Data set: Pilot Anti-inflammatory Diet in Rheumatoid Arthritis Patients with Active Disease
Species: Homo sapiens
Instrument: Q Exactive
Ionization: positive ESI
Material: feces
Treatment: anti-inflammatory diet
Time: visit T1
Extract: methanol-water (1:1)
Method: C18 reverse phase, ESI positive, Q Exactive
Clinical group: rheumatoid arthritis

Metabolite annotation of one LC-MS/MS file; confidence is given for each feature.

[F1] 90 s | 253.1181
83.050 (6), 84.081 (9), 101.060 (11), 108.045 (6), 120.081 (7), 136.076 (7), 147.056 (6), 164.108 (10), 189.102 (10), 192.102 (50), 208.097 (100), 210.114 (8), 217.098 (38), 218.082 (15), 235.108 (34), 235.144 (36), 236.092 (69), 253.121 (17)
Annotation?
Composition C12H17N2O4+; not identified further. Confidence 0.93.
Peak formulas, by exact mass: m/z 253.121 precursor | m/z 236.092 C12H14NO4+ loss of NH3 | m/z 235.108 C12H15N2O3+ loss of H2O | m/z 218.082 C12H12NO3+ loss of H2O + NH3 | m/z 217.098 C12H13N2O2+ loss of 2 H2O | m/z 210.114 C11H16NO3+ loss of HNCO | m/z 208.097 C11H14NO3+ loss of CH3NO | m/z 192.102 C11H14NO2+ loss of CH3NO2 | m/z 189.102 C11H13N2O+ loss of CH2O2 + H2O | m/z 164.108 C10H14NO+ loss of C2H3NO3 | m/z 147.056 C8H7N2O+ loss of C4H10O3 | m/z 136.076 C8H10NO+ loss of C4H7NO3 | m/z 120.081 C8H10N+ loss of C4H7NO4 | m/z 108.045 C6H6NO+ loss of C6H11NO3 | m/z 101.060 C5H9O2+ loss of C7H8N2O2 | m/z 84.081 C5H10N+ loss of C7H7NO4 | m/z 83.050 C5H7O+ loss of C7H10N2O3

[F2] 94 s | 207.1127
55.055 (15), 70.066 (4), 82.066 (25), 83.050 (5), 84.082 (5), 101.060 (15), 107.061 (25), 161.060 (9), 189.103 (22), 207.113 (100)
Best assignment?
Composition C11H15N2O2+; not identified further. Confidence 0.97.
Peak formulas, by exact mass: m/z 207.113 precursor | m/z 189.103 C11H13N2O+ loss of H2O | m/z 161.060 C10H9O2+ loss of CH6N2 | m/z 107.061 C6H7N2+ loss of C5H8O2 | m/z 101.060 C5H9O2+ loss of C6H6N2 | m/z 84.082 C5H10N+ loss of C6H5NO2 | m/z 83.050 C5H7O+ loss of C6H8N2O | m/z 82.066 C5H8N+ loss of C6H7NO2 | m/z 70.066 C4H8N+ loss of C7H7NO2 | m/z 55.055 C4H7+ loss of C7H8N2O2

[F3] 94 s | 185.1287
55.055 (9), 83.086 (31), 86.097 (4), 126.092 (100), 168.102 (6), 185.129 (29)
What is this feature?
Composition C9H17N2O2+; not identified further. Confidence 0.94.
Peak formulas, by exact mass: m/z 185.129 precursor | m/z 168.102 C9H14NO2+ loss of NH3 | m/z 126.092 C7H12NO+ loss of C2H5NO | m/z 86.097 C5H12N+ loss of C4H5NO2 | m/z 83.086 C6H11+ loss of C3H6N2O2 | m/z 55.055 C4H7+ loss of C5H10N2O2

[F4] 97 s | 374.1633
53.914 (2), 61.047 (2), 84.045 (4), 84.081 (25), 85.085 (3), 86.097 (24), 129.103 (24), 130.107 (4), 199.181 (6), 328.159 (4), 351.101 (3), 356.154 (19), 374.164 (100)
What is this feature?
Ion C20H25ClN3O2+; neutral C20H24ClN3O2, RDBE 10; structure open.
Peak formulas, by exact mass: m/z 374.164 precursor | m/z 356.154 C20H23ClN3O+ loss of H2O | m/z 328.159 C19H23ClN3+ loss of CH2O2 | m/z 129.103 C6H13N2O+ | m/z 86.097 C5H12N+ | m/z 84.081 C5H10N+ | m/z 84.045 C4H6NO+

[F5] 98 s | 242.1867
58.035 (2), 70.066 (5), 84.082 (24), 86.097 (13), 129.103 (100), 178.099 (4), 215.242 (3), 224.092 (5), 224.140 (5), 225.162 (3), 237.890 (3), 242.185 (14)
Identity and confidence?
Composition C12H24N3O2+; not identified further. Class: Carboxylic acids and derivatives. Confidence 0.98.
Peak formulas, by exact mass: m/z 242.185 precursor | m/z 129.103 C6H13N2O+ loss of C6H11NO | m/z 86.097 C5H12N+ loss of C7H12N2O2 | m/z 84.082 C5H10N+ loss of C7H14N2O2 | m/z 70.066 C4H8N+ loss of C8H16N2O2
Ranked candidates: isoleucyl-lysine, CCC(C)C(N)C(=O)NC(CCCCN)C(=O)O as [M+H-H2O]+: 0.09 | 3-(4-aminobutyl)-6-(2-methylpropyl)piperazine-2,5-dione, CC(C)CC1NC(=O)C(CCCCN)NC1=O as [M+H]+: 0.08 | none of these: 0.83

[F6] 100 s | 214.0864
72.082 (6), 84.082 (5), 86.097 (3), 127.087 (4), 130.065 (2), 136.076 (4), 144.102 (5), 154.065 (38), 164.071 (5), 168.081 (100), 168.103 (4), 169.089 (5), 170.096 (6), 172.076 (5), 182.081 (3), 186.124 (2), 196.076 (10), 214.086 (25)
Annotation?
Composition C13H12NO2+; not identified further. Confidence 1.00.
Peak formulas, by exact mass: m/z 214.086 precursor | m/z 196.076 C13H10NO+ loss of H2O | m/z 172.076 C11H10NO+ loss of C2H2O | m/z 170.096 C12H12N+ loss of CO2 | m/z 168.081 C12H10N+ loss of CH2O2 | m/z 164.071 C9H10NO2+ loss of C4H2 | m/z 154.065 C11H8N+ loss of C2H4O2

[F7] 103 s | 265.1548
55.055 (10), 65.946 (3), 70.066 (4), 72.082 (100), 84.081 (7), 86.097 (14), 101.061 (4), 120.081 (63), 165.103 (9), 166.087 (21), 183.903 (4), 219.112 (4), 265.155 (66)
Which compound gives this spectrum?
Level 3: C14H20N2O3 | [M+H]+ | Valylphenylalanine or isomer | CC(C)C(N)C(=O)NC(Cc1ccccc1)C(=O)O. Class: Organic acids and derivatives > Carboxylic acids and derivatives.
Peak formulas, by exact mass: m/z 265.155 precursor | m/z 166.087 C9H12NO2+ loss of C5H9NO | m/z 120.081 C8H10N+ loss of C6H11NO3 | m/z 86.097 C5H12N+ loss of C9H9NO3 | m/z 84.081 C5H10N+ loss of C9H11NO3 | m/z 72.082 C4H10N+ loss of C10H11NO3 | m/z 70.066 C4H8N+ loss of C10H13NO3 | m/z 55.055 C4H7+

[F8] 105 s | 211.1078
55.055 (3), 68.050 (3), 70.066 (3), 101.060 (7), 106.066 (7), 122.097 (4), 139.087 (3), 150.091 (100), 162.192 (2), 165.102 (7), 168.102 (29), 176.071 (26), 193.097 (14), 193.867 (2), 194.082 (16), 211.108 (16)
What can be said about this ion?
C10H15N2O3+; most likely C10H14N2O3 as [M+H]+. No structure assigned. Confidence 0.97.
Peak formulas, by exact mass: m/z 211.108 precursor | m/z 194.082 C10H12NO3+ loss of NH3 | m/z 193.097 C10H13N2O2+ loss of H2O | m/z 176.071 C10H10NO2+ loss of H2O + NH3 | m/z 168.102 C9H14NO2+ loss of HNCO | m/z 165.102 C9H13N2O+ loss of CH2O2 | m/z 150.091 C9H12NO+ loss of CH3NO2 | m/z 122.097 C8H12N+ loss of C2H3NO3 | m/z 106.066 C7H8N+ loss of C3H7NO3 | m/z 101.060 C5H9O2+ loss of C5H6N2O
Ranked candidates for C10H14N2O3 [M+H]+: NC(=O)c1ccn(CCCCC(=O)O)c1 (in silico): 0.10 | none of these: 0.90

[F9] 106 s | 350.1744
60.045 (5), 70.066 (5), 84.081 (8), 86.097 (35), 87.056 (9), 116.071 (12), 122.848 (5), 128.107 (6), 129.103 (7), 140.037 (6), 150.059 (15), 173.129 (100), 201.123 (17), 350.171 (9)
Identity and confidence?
C14H28N3O5S+; most likely C14H27N3O5S as [M+H]+. No structure assigned. Class: Carboxylic acids and derivatives. Confidence 0.98.
Peak formulas, by exact mass: m/z 201.123 C9H17N2O3+ loss of C5H11NO2S | m/z 173.129 C8H17N2O2+ loss of C6H11NO3S | m/z 150.059 C5H12NO2S+ | m/z 129.103 C6H13N2O+ | m/z 128.107 C7H14NO+ | m/z 116.071 C5H10NO2+ | m/z 87.056 C3H7N2O+ | m/z 86.097 C5H12N+ | m/z 84.081 C5H10N+ | m/z 70.066 C4H8N+ | m/z 60.045 C2H6NO+
Ranked candidates for C14H27N3O5S [M+H]+: Ser-Ile-Met, CCC(C)C(NC(=O)C(N)CO)C(=O)NC(CCSC)C(=O)O: 0.11 | Ser-Leu-Met, CSCCC(NC(=O)C(CC(C)C)NC(=O)C(N)CO)C(=O)O: 0.06 | none of these: 0.83

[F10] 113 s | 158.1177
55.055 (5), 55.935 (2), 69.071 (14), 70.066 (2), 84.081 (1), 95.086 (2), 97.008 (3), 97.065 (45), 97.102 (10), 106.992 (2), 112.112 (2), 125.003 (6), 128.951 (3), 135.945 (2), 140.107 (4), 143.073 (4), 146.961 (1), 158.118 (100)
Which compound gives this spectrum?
Composition C8H16NO2+; not identified further. Confidence 1.00.
Peak formulas, by exact mass: m/z 158.118 precursor | m/z 140.107 C8H14NO+ loss of H2O | m/z 112.112 C7H14N+ loss of CH2O2 | m/z 97.102 C7H13+ loss of CH3NO2 | m/z 97.065 C6H9O+ loss of C2H7NO | m/z 70.066 C4H8N+ loss of C4H8O2 | m/z 69.071 C5H9+ loss of C3H7NO2 | m/z 55.055 C4H7+ loss of C4H9NO2

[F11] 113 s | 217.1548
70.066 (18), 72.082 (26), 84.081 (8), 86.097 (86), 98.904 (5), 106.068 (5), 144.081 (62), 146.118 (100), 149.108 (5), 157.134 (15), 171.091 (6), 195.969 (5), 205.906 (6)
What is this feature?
C10H21N2O3+; most likely C10H20N2O3 as [M+H]+. No structure assigned. Class: Carboxylic acids and derivatives. Confidence 0.95.
Peak formulas, by exact mass: m/z 157.134 C8H17N2O+ loss of C2H4O2 | m/z 149.108 C9H13N2+ loss of CH8O3 | m/z 146.118 C7H16NO2+ loss of C3H5NO | m/z 86.097 C5H12N+ loss of C5H9NO3 | m/z 84.081 C5H10N+ loss of C5H11NO3 | m/z 72.082 C4H10N+ loss of C6H11NO3 | m/z 70.066 C4H8N+ loss of C6H13NO3

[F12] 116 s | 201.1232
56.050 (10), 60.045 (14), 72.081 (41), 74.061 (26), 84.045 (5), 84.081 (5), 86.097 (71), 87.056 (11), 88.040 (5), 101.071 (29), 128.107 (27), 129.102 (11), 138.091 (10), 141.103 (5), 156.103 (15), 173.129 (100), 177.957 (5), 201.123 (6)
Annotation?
C9H17N2O3+; most likely C9H16N2O3 as [M+H]+. No structure assigned. Class: Carboxylic acids and derivatives. Confidence 0.85.
Peak formulas, by exact mass: m/z 201.123 precursor | m/z 173.129 C8H17N2O2+ loss of CO | m/z 156.103 C8H14NO2+ loss of CH3NO | m/z 141.103 C7H13N2O+ loss of C2H4O2 | m/z 138.091 C8H12NO+ loss of CH5NO2 | m/z 129.102 C6H13N2O+ loss of C3H4O2 | m/z 128.107 C7H14NO+ loss of C2H3NO2 | m/z 101.071 C4H9N2O+ loss of C5H8O2 | m/z 88.040 C3H6NO2+ loss of C6H11NO | m/z 87.056 C3H7N2O+ loss of C6H10O2 | m/z 86.097 C5H12N+ loss of C4H5NO3 | m/z 84.081 C5H10N+ loss of C4H7NO3 | m/z 84.045 C4H6NO+ loss of C5H11NO2 | m/z 74.061 C3H8NO+ loss of C6H9NO2 | m/z 72.081 C4H10N+ loss of C5H7NO3 | m/z 60.045 C2H6NO+ loss of C7H11NO2 | m/z 56.050 C3H6N+ loss of C6H11NO3
Ranked candidates for C9H16N2O3 [M+H]+: Cyclo-(Ile-Ser), CCC(C)C1NC(=O)C(CO)NC1=O: 0.26 | CC(C)CC1N=C(O)C(CO)N=C1O: 0.19 | none of these: 0.55

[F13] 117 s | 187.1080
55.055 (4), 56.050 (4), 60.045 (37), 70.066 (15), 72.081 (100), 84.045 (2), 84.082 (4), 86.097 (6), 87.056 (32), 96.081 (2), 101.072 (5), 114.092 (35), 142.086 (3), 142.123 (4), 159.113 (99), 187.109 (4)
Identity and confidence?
Composition C8H15N2O3+; not identified further. Class: Carboxylic acids and derivatives. Confidence 1.00.
Peak formulas, by exact mass: m/z 187.109 precursor | m/z 159.113 C7H15N2O2+ loss of CO | m/z 114.092 C6H12NO+ loss of C2H3NO2 | m/z 101.072 C4H9N2O+ loss of C4H6O2 | m/z 87.056 C3H7N2O+ loss of C5H8O2 | m/z 86.097 C5H12N+ loss of C3H3NO3 | m/z 72.081 C4H10N+ loss of C4H5NO3 | m/z 70.066 C4H8N+ loss of C4H7NO3 | m/z 60.045 C2H6NO+ loss of C6H9NO2

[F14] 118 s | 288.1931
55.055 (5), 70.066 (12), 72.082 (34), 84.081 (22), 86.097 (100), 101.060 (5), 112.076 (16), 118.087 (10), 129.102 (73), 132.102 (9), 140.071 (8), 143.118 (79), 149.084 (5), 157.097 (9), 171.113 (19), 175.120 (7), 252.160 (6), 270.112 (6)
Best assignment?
C13H26N3O4+; most likely C13H25N3O4 as [M+H]+. No structure assigned. Confidence 0.95.
Peak formulas, by exact mass: m/z 171.113 C8H15N2O2+ loss of C5H11NO2 | m/z 157.097 C7H13N2O2+ loss of C6H13NO2 | m/z 143.118 C7H15N2O+ loss of C6H11NO3 | m/z 140.071 C7H10NO2+ loss of C6H16N2O2 | m/z 132.102 C6H14NO2+ loss of C7H12N2O2 | m/z 129.102 C6H13N2O+ loss of C7H13NO3 | m/z 118.087 C5H12NO2+ loss of C8H14N2O2 | m/z 112.076 C6H10NO+ loss of C7H16N2O3 | m/z 101.060 C5H9O2+ loss of C8H17N3O2 | m/z 86.097 C5H12N+ | m/z 84.081 C5H10N+ | m/z 72.082 C4H10N+ | m/z 70.066 C4H8N+ | m/z 55.055 C4H7+
Ranked candidates for C13H25N3O4 [M+H]+: Gly-Ile-Val, CCC(C)C(NC(=O)CN)C(=O)NC(C(=O)O)C(C)C: 0.23 | Gly-Leu-Val, CC(C)CC(NC(=O)CN)C(=O)NC(C(=O)O)C(C)C: 0.07 | none of these: 0.70

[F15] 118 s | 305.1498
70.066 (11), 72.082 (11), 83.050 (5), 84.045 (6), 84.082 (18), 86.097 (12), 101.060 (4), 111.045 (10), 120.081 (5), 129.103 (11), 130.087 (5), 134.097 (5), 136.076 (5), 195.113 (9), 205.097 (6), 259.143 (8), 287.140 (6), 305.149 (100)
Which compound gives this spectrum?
Composition C16H21N2O4+; not identified further. Confidence 0.95.
Peak formulas, by exact mass: m/z 305.149 precursor | m/z 287.140 C16H19N2O3+ loss of H2O | m/z 205.097 C11H13N2O2+ loss of C5H8O2 | m/z 195.113 C10H15N2O2+ loss of C6H6O2 | m/z 136.076 C8H10NO+ loss of C8H11NO3 | m/z 134.097 C9H12N+ loss of C7H9NO4 | m/z 130.087 C6H12NO2+ loss of C10H9NO2 | m/z 129.103 C6H13N2O+ loss of C10H8O3 | m/z 120.081 C8H10N+ loss of C8H11NO4 | m/z 111.045 C6H7O2+ loss of C10H14N2O2 | m/z 101.060 C5H9O2+ | m/z 86.097 C5H12N+ | m/z 84.082 C5H10N+ | m/z 84.045 C4H6NO+ | m/z 83.050 C5H7O+ | m/z 72.082 C4H10N+ | m/z 70.066 C4H8N+

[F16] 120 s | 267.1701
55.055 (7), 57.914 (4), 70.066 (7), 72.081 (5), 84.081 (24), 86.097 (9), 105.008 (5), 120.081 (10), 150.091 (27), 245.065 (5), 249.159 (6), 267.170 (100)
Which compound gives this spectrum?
Composition C14H23N2O3+; not identified further. Confidence 0.97.
Peak formulas, by exact mass: m/z 267.170 precursor | m/z 150.091 C9H12NO+ loss of C5H11NO2 | m/z 120.081 C8H10N+ loss of C6H13NO3 | m/z 86.097 C5H12N+ loss of C9H11NO3 | m/z 84.081 C5H10N+ loss of C9H13NO3 | m/z 72.081 C4H10N+ loss of C10H13NO3 | m/z 70.066 C4H8N+ loss of C10H15NO3 | m/z 55.055 C4H7+

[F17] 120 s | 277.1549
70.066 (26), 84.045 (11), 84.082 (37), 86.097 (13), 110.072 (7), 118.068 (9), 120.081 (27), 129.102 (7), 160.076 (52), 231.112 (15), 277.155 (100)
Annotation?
C15H21N2O3+; most likely C15H20N2O3 as [M+H]+. No structure assigned. Confidence 0.81.
Peak formulas, by exact mass: m/z 277.155 precursor | m/z 160.076 C10H10NO+ loss of C5H11NO2 | m/z 129.102 C6H13N2O+ loss of C9H8O2 | m/z 120.081 C8H10N+ loss of C7H11NO3 | m/z 86.097 C5H12N+ loss of C10H9NO3 | m/z 84.082 C5H10N+ loss of C10H11NO3 | m/z 84.045 C4H6NO+ loss of C11H15NO2 | m/z 70.066 C4H8N+

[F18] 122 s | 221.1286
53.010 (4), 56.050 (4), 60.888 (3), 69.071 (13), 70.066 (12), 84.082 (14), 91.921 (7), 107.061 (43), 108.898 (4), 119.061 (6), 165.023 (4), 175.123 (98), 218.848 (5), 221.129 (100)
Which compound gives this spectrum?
Composition C12H17N2O2+; not identified further. Confidence 0.99.
Peak formulas, by exact mass: m/z 221.129 precursor | m/z 175.123 C11H15N2+ loss of CH2O2 | m/z 119.061 C7H7N2+ loss of C5H10O2 | m/z 107.061 C6H7N2+ loss of C6H10O2 | m/z 84.082 C5H10N+ loss of C7H7NO2 | m/z 70.066 C4H8N+ loss of C8H9NO2 | m/z 69.071 C5H9+ loss of C7H8N2O2 | m/z 56.050 C3H6N+ loss of C9H11NO2

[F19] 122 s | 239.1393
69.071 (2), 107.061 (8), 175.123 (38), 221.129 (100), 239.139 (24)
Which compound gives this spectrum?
C12H19N2O3+; most likely C12H18N2O3 as [M+H]+. No structure assigned. Class: Carboxylic acids and derivatives. Confidence 0.96.
Peak formulas, by exact mass: m/z 239.139 precursor | m/z 221.129 C12H17N2O2+ loss of H2O | m/z 175.123 C11H15N2+ loss of CH2O2 + H2O | m/z 107.061 C6H7N2+ loss of C6H12O3

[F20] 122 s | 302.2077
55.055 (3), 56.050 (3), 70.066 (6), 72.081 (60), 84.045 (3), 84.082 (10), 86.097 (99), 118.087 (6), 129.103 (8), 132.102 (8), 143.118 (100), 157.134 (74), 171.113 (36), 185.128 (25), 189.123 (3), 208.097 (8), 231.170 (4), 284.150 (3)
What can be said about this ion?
C14H28N3O4+; most likely C14H27N3O4 as [M+H]+. No structure assigned. Confidence 0.97.
Peak formulas, by exact mass: m/z 185.128 C9H17N2O2+ loss of C5H11NO2 | m/z 171.113 C8H15N2O2+ loss of C6H13NO2 | m/z 157.134 C8H17N2O+ loss of C6H11NO3 | m/z 143.118 C7H15N2O+ loss of C7H13NO3 | m/z 132.102 C6H14NO2+ loss of C8H14N2O2 | m/z 129.103 C6H13N2O+ loss of C8H15NO3 | m/z 118.087 C5H12NO2+ loss of C9H16N2O2 | m/z 86.097 C5H12N+ | m/z 84.082 C5H10N+ | m/z 72.081 C4H10N+ | m/z 70.066 C4H8N+
Ranked candidates for C14H27N3O4 [M+H]+: Ala-Val-Ile, CCC(C)C(NC(=O)C(NC(=O)C(C)N)C(C)C)C(=O)O: 0.17 | Ala-Val-Leu, CC(C)CC(NC(=O)C(NC(=O)C(C)N)C(C)C)C(=O)O: 0.12 | none of these: 0.71
